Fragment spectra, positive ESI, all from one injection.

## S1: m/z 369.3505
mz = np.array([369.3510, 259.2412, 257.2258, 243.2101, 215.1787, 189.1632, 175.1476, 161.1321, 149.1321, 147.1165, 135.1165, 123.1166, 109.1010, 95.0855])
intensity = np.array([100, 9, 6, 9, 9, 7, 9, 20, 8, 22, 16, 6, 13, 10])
ann = ["C27H45+ (precursor)", "C19H31+", "C19H29+", "C18H27+", "C16H23+", "C14H21+", "C13H19+", "C12H17+", "C11H17+", "C11H15+", "C10H15+", "C9H15+", "C8H13+", "C7H11+"]
Annotation: The ion is C27H45+. Class: Steroids and steroid derivatives. Confidence 1.00. Elutes at 70.9 min.

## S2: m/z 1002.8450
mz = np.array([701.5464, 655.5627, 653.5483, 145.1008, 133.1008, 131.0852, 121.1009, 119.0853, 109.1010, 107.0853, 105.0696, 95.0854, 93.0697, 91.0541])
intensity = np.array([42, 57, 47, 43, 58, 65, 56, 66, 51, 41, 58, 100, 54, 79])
ann = ["C47H73O4+", "C43H75O4+", "C43H73O4+", "C11H13+", "C10H13+", "C10H11+", "C9H13+", "C9H11+", "C8H13+", "C8H11+", "C8H9+", "C7H11+", "C7H9+", "C7H7+"]
Annotation: triacylglycerol; TG 62:9; C65H108O6; [M+NH4]+. Elutes at 71.0 min.

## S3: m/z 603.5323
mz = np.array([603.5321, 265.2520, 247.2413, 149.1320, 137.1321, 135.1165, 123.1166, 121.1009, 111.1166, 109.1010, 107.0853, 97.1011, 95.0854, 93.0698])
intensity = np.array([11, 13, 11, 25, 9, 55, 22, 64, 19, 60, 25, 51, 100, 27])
ann = ["C39H71O4+ (precursor)", "C18H33O+", "C18H31+", "C11H17+", "C10H17+", "C10H15+", "C9H15+", "C9H13+", "C8H15+", "C8H13+", "C8H11+", "C7H13+", "C7H11+", "C7H9+"]
Annotation: Likely formula C39H72O5 ([M+H-H2O]+, ion C39H71O4+). Class: Glycerolipids. Confidence 0.96. Elutes at 71.3 min.

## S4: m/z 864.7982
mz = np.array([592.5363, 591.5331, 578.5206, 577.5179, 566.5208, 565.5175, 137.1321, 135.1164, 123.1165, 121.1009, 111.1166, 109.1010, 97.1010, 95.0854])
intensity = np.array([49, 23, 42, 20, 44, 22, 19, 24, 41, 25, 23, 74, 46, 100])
ann = ["", "C38H71O4+", "", "C37H69O4+", "", "C36H69O4+", "C10H17+", "C10H15+", "C9H15+", "C9H13+", "C8H15+", "C8H13+", "C7H13+", "C7H11+"]
Annotation: Lipid: TG 51:1 (C54H102O6, [M+NH4]+). Sum composition; the individual chains are not resolved. Elutes at 71.3 min.

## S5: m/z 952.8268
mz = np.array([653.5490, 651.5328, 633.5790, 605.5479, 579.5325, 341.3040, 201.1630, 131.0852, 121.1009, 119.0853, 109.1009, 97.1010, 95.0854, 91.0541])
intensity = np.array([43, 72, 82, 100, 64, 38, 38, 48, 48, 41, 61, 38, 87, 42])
ann = ["C43H73O4+", "C43H71O4+", "C41H77O4+", "C39H73O4+", "C37H71O4+", "C21H41O3+", "C15H21+", "C10H11+", "C9H13+", "C9H11+", "C8H13+", "C7H13+", "C7H11+", "C7H7+"]
Annotation: Lipid: TG 58:6 (C61H106O6, [M+NH4]+). Sum composition; the individual chains are not resolved. Elutes at 71.4 min.

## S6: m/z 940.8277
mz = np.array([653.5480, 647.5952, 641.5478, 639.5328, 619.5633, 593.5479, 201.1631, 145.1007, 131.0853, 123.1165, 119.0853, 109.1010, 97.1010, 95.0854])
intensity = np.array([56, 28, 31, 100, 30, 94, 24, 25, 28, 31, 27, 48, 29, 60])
ann = ["C43H73O4+", "C42H79O4+", "C42H73O4+", "C42H71O4+", "C40H75O4+", "C38H73O4+", "C15H21+", "C11H13+", "C10H11+", "C9H15+", "C9H11+", "C8H13+", "C7H13+", "C7H11+"]
Annotation: Lipid: TG 57:5 (C60H106O6, [M+NH4]+). Elutes at 71.5 min.

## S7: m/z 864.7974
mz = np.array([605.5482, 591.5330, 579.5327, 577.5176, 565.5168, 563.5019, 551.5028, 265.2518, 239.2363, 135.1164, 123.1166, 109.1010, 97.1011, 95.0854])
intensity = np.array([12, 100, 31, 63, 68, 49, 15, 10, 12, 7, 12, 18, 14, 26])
ann = ["C39H73O4+", "C38H71O4+", "C37H71O4+", "C37H69O4+", "C36H69O4+", "C36H67O4+", "C35H67O4+", "C18H33O+", "C16H31O+", "C10H15+", "C9H15+", "C8H13+", "C7H13+", "C7H11+"]
Annotation: triacylglycerol; TG 51:1; C54H102O6; [M+NH4]+. Elutes at 71.5 min.

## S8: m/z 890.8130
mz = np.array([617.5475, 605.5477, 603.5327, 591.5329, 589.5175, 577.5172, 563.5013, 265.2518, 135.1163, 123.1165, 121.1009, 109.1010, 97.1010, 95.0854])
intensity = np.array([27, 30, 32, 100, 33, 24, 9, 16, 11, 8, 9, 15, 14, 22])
ann = ["C40H73O4+", "C39H73O4+", "C39H71O4+", "C38H71O4+", "C38H69O4+", "C37H69O4+", "C36H67O4+", "C18H33O+", "C10H15+", "C9H15+", "C9H13+", "C8H13+", "C7H13+", "C7H11+"]
Annotation: triacylglycerol; TG 53:2; C56H104O6; [M+NH4]+. Elutes at 71.5 min.

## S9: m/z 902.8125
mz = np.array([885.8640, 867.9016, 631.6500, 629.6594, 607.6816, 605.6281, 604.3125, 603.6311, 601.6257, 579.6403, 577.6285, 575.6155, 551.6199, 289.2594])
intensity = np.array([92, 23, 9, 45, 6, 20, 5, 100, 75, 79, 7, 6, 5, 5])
ann = ["", "", "", "C44H85O+", "", "", "", "", "C42H81O+", "C40H83O+", "C40H81O+", "C40H79O+", "", ""]
Annotation: The ion is C57H108NO6+. Class: Glycerolipids. Confidence 0.99. Elutes at 71.6 min.

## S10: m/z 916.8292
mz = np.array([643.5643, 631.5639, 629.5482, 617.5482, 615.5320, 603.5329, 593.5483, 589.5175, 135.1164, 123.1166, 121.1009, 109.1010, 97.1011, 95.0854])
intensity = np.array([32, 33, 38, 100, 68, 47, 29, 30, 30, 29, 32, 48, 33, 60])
ann = ["C42H75O4+", "C41H75O4+", "C41H73O4+", "C40H73O4+", "C40H71O4+", "C39H71O4+", "C38H73O4+", "C38H69O4+", "C10H15+", "C9H15+", "C9H13+", "C8H13+", "C7H13+", "C7H11+"]
Annotation: triacylglycerol; TG 55:3; C58H106O6; [M+NH4]+. Elutes at 71.7 min.

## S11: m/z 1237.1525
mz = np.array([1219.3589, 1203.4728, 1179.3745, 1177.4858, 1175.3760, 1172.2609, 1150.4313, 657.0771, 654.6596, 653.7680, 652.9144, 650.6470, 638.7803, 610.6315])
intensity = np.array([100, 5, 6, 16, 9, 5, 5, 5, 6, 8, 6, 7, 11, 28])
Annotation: Unknown. Elutes at 72.2 min.

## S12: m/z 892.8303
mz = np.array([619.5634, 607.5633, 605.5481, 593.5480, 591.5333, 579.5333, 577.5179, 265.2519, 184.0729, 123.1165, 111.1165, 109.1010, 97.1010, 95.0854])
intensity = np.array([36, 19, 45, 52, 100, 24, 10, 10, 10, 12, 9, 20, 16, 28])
ann = ["C40H75O4+", "C39H75O4+", "C39H73O4+", "C38H73O4+", "C38H71O4+", "C37H71O4+", "C37H69O4+", "C18H33O+", "", "C9H15+", "C8H15+", "C8H13+", "C7H13+", "C7H11+"]
Annotation: Lipid: TG 53:1 (C56H106O6, [M+NH4]+). Elutes at 72.2 min.

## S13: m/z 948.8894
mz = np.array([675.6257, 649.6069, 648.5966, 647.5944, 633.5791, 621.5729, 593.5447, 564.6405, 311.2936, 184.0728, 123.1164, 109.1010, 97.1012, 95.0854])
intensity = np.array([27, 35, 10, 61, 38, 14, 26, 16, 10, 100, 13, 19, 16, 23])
ann = ["C44H83O4+", "C42H81O4+", "", "C42H79O4+", "C41H77O4+", "", "C38H73O4+", "C39H82N+", "C20H39O2+", "", "C9H15+", "C8H13+", "C7H13+", "C7H11+"]
Annotation: Lipid: TG 57:1 (C60H114O6, [M+NH4]+). Elutes at 72.7 min.

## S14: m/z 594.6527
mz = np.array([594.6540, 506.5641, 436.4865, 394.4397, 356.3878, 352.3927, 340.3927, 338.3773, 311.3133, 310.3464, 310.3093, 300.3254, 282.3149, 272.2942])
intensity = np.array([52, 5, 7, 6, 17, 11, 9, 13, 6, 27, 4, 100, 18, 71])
ann = ["C40H84NO+ (precursor)", "C35H72N+ (loss of C5H12O)", "C30H62N+", "C27H56N+", "C23H50NO+", "C24H50N+", "C23H50N+", "C23H48N+", "", "C21H44N+", "", "C19H42NO+", "C19H40N+", "C17H38NO+"]
Annotation: The ion is C40H84NO+. Class: Organonitrogen compounds. Confidence 0.97. Elutes at 73.1 min.

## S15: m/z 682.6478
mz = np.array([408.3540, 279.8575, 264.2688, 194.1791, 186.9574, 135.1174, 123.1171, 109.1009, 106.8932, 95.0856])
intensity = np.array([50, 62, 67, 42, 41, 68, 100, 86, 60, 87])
ann = ["", "", "C18H34N+", "", "", "C10H15+", "C9H15+", "C8H13+", "", "C7H11+"]
Annotation: The ion is C46H84NO2+. Confidence 0.93. Elutes at 73.3 min.

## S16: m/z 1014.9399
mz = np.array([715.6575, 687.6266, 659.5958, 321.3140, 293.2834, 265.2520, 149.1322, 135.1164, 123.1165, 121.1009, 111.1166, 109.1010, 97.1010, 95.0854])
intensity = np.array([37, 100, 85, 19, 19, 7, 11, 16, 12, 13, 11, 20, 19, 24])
ann = ["C47H87O4+", "C45H83O4+", "C43H79O4+", "C22H41O+", "C20H37O+", "C18H33O+", "C11H17+", "C10H15+", "C9H15+", "C9H13+", "C8H15+", "C8H13+", "C7H13+", "C7H11+"]
Annotation: [M+NH4]+ of TG 62:3, C65H120O6 (rule-based lipid annotation). Elutes at 73.4 min.

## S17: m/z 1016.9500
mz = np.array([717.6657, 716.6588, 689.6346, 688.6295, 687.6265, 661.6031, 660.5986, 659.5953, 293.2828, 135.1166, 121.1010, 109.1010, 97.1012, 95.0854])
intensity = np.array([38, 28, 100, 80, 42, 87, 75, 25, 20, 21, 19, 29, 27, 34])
ann = ["", "C46H86NO4+", "", "", "C45H83O4+", "", "", "C43H79O4+", "C20H37O+", "C10H15+", "C9H13+", "C8H13+", "C7H13+", "C7H11+"]
Annotation: Formula only (level 4): ion C65H126NO6+; adduct uncertain. Elutes at 73.4 min.

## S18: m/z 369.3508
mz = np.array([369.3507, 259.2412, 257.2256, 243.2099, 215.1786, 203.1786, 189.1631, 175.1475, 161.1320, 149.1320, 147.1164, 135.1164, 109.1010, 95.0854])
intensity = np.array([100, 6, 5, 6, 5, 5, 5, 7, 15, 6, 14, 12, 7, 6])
ann = ["C27H45+ (precursor)", "C19H31+", "C19H29+", "C18H27+", "C16H23+", "C15H23+", "C14H21+", "C13H19+", "C12H17+", "C11H17+", "C11H15+", "C10H15+", "C8H13+", "C7H11+"]
Annotation: The ion is C27H45+. Class: Steroids and steroid derivatives. Confidence 1.00. Elutes at 74.0 min.

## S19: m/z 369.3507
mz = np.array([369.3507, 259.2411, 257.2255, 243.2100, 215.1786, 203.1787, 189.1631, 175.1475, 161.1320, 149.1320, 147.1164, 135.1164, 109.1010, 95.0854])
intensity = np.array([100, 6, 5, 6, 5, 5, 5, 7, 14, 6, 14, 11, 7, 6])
ann = ["C27H45+ (precursor)", "C19H31+", "C19H29+", "C18H27+", "C16H23+", "C15H23+", "C14H21+", "C13H19+", "C12H17+", "C11H17+", "C11H15+", "C10H15+", "C8H13+", "C7H11+"]
Annotation: The ion is C27H45+. Class: Steroids and steroid derivatives. Confidence 1.00. Elutes at 75.1 min.

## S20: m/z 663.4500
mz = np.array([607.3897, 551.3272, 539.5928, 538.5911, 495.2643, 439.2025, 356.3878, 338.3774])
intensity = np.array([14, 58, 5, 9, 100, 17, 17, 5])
ann = ["C38H56O4P+ (loss of C4H8)", "C34H48O4P+", "", "", "C30H40O4P+", "C26H32O4P+", "", ""]
Annotation: [M+H]+ of Tris(2,4-di-tert-butylphenyl)phosphate (C42H63O4P); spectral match. CC(C)(C)c1ccc(OP(=O)(Oc2ccc(C(C)(C)C)cc2C(C)(C)C)Oc2ccc(C(C)(C)C)cc2C(C)(C)C)c(C(C)(C)C)c1. (Organic acids and derivatives > Organic phosphoric acids and derivatives). Elutes at 76.1 min.

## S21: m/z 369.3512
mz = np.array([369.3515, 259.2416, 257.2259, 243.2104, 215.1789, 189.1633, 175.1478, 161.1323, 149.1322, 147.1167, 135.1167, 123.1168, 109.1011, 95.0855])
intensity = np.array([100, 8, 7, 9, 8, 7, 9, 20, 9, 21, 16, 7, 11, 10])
ann = ["C27H45+ (precursor)", "C19H31+", "C19H29+", "C18H27+", "C16H23+", "C14H21+", "C13H19+", "C12H17+", "C11H17+", "C11H15+", "C10H15+", "C9H15+", "C8H13+", "C7H11+"]
Annotation: The ion is C27H45+. Class: Steroids and steroid derivatives. Confidence 1.00. Elutes at 76.2 min.

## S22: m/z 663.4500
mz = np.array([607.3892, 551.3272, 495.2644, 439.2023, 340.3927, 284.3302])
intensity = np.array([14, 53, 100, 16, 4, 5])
ann = ["C38H56O4P+ (loss of C4H8)", "C34H48O4P+", "C30H40O4P+", "C26H32O4P+", "", ""]
Annotation: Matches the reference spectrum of Tris(2,4-di-tert-butylphenyl)phosphate. Formula C42H63O4P, ion [M+H]+, structure CC(C)(C)c1ccc(OP(=O)(Oc2ccc(C(C)(C)C)cc2C(C)(C)C)Oc2ccc(C(C)(C)C)cc2C(C)(C)C)c(C(C)(C)C)c1. Belongs to Organic acids and derivatives > Organic phosphoric acids and derivatives. Elutes at 77.1 min.

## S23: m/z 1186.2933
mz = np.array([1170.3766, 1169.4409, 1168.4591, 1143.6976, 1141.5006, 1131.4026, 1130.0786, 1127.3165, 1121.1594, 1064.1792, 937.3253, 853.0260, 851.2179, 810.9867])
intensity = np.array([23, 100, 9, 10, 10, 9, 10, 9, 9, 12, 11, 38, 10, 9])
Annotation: Unassigned. Elutes at 77.2 min.

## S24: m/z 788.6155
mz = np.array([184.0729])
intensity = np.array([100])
ann = ["C5H15NO4P+"]
Annotation: Likely formula C44H86NO8P ([M+H]+, ion C44H87NO8P+). Class: Glycerophospholipids. Confidence 0.99. Elutes at 78.6 min.

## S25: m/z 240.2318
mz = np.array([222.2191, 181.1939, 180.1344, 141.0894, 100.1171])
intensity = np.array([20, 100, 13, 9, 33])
ann = ["", "C13H25+ (loss of C2H5NO)", "", "", ""]
Annotation: The ion is C15H30NO+. Confidence 0.91. Elutes at 81.1 min.

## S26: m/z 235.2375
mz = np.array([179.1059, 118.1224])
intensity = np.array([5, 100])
ann = ["", "C6H16NO+"]
Annotation: The ion is C12H31N2O2+. Confidence 0.97. Elutes at 82.6 min.

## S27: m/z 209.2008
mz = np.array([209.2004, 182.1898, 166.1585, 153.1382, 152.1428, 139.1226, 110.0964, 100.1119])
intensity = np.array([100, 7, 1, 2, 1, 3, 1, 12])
ann = ["C13H25N2+ (precursor)", "C12H24N+ (loss of HCN)", "C11H20N+ (loss of C2H5N)", "C9H17N2+ (loss of C4H8)", "C10H18N+ (loss of C3H7N)", "C8H15N2+ (loss of C5H10)", "C7H12N+ (loss of C6H13N)", "C6H14N+"]
Annotation: Likely formula C13H24N2 ([M+H]+, ion C13H25N2+). Confidence 0.82. Elutes at 83.1 min.

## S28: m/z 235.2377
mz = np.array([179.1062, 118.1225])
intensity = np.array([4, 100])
ann = ["", "C6H16NO+"]
Annotation: The ion is C12H31N2O2+. Confidence 0.97. Elutes at 83.7 min.

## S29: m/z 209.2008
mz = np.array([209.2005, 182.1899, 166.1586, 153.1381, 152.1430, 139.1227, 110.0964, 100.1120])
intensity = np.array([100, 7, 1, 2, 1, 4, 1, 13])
ann = ["C13H25N2+ (precursor)", "C12H24N+ (loss of HCN)", "C11H20N+ (loss of C2H5N)", "C9H17N2+ (loss of C4H8)", "C10H18N+ (loss of C3H7N)", "C8H15N2+ (loss of C5H10)", "C7H12N+ (loss of C6H13N)", "C6H14N+"]
Annotation: Likely formula C13H24N2 ([M+H]+, ion C13H25N2+). Confidence 0.82. Elutes at 84.2 min.

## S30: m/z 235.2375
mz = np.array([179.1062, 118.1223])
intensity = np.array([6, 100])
ann = ["", "C6H16NO+"]
Annotation: The ion is C12H31N2O2+. Confidence 0.97. Elutes at 84.8 min.

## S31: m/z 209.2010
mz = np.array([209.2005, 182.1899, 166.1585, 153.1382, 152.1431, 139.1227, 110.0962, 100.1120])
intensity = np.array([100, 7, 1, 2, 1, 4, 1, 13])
ann = ["C13H25N2+ (precursor)", "C12H24N+ (loss of HCN)", "C11H20N+ (loss of C2H5N)", "C9H17N2+ (loss of C4H8)", "C10H18N+ (loss of C3H7N)", "C8H15N2+ (loss of C5H10)", "C7H12N+ (loss of C6H13N)", "C6H14N+"]
Annotation: Likely formula C13H24N2 ([M+H]+, ion C13H25N2+). Confidence 0.82. Elutes at 85.4 min.

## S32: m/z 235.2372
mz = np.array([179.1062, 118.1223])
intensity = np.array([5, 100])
ann = ["", "C6H16NO+"]
Annotation: The ion is C12H31N2O2+. Confidence 0.97. Elutes at 85.9 min.

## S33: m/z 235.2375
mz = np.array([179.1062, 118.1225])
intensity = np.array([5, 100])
ann = ["", "C6H16NO+"]
Annotation: The ion is C12H31N2O2+. Confidence 0.97. Elutes at 87.0 min.

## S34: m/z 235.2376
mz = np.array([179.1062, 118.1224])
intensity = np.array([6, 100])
ann = ["", "C6H16NO+"]
Annotation: The ion is C12H31N2O2+. Confidence 0.97. Elutes at 88.1 min.

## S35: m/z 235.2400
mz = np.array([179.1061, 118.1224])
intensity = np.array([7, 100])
ann = ["", "C6H16NO+"]
Annotation: The ion is C12H31N2O2+. Confidence 0.97. Elutes at 89.3 min.

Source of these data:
Organism: Homo sapiens
MS platform: LTQ Orbitrap Velos
Treatment: icMERS-CoV infection
Method: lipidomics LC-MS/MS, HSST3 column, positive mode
Material: primary lung fibroblasts
Time: 24 h
Title: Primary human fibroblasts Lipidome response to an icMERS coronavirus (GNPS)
